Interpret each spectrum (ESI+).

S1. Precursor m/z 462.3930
m/z 109.103[1],137.097[3],164.085[7],165.092[100] "C10H13O2+",166.095[11],177.091[2],179.108[2],203.108[2],205.124[12] "C13H17O2+",206.126[1],426.355[1],444.359[8],445.368[2]
-> Composition C29H52NO3+; not identified further. Class: Prenol lipids. RT = 457 s

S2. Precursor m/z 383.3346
m/z 79.054[11] "C6H7+",81.069[20] "C6H9+",91.054[30] "C7H7+",93.070[58] "C7H9+",95.086[100] "C7H11+",105.070[44] "C8H9+",107.086[76] "C8H11+",109.101[59] "C8H13+",119.086[34] "C9H11+",121.101[81] "C9H13+",122.105[10],123.116[16] "C9H15+",133.102[49] "C10H13+",135.117[65] "C10H15+",147.117[31] "C11H15+",149.133[22] "C11H17+",161.134[26],163.147[12] "C12H19+",175.150[29] "C13H19+",189.165[14] "C14H21+ loss of C13H22O",191.178[13] "C14H23+ loss of C13H20O",205.198[12]
-> Composition C27H43O+; not identified further. Class: Steroids and steroid derivatives. RT = 544 s.
Candidates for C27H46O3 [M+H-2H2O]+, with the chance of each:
  Dihydroxycholesterol, CC(CCCC(C)C1CCC2C3CC=C4CC(O)CCC4(C)C3CCC12C)C(O)O 6%
  CC(CCCC(C)C1CCC2C3CC=C4CC(O)CCC4(C)C3CCC12C)COO 4%
  something else 90%

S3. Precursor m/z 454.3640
m/z 172.047[83],172.120[30],200.207[34],213.088[63],283.262[62] "C18H35O2+ loss of C10H14NNa",284.128[25],305.280[100],306.270[35]
-> Composition C28H49NNaO2+; not identified further. Another ion of the same compound would help confirm this. RT = 634 s

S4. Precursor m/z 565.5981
m/z 137.133[4] "C10H17+",240.053[4],281.297[13] "C18H37N2+",282.280[100] "C18H36NO+",283.279[11],284.288[19],299.307[15] "C18H39N2O+",300.306[4],309.329[13] "C20H41N2+",310.310[75] "C20H40NO+",311.313[19],312.324[4],327.336[11] "C20H43N2O+",328.333[4]
-> C37H77N2O+; most likely C37H76N2O as [M+H]+. No structure assigned. RT = 842 s

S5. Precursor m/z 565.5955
m/z 281.297[18] "C18H37N2+",282.193[1],282.279[100] "C18H36NO+",283.283[20],284.286[3],299.305[18] "C18H39N2O+",300.312[3],309.327[12] "C20H41N2+",310.311[99] "C20H40NO+",311.314[20],312.321[2],327.336[19] "C20H43N2O+",328.338[3]
-> C37H77N2O+; most likely C37H76N2O as [M+H]+. No structure assigned. RT = 845 s

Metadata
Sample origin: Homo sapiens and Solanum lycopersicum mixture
Instrument: maXis
Extract: 70/30 methanol/water, SPE Oasis HLB
Serum percent: 25
Material: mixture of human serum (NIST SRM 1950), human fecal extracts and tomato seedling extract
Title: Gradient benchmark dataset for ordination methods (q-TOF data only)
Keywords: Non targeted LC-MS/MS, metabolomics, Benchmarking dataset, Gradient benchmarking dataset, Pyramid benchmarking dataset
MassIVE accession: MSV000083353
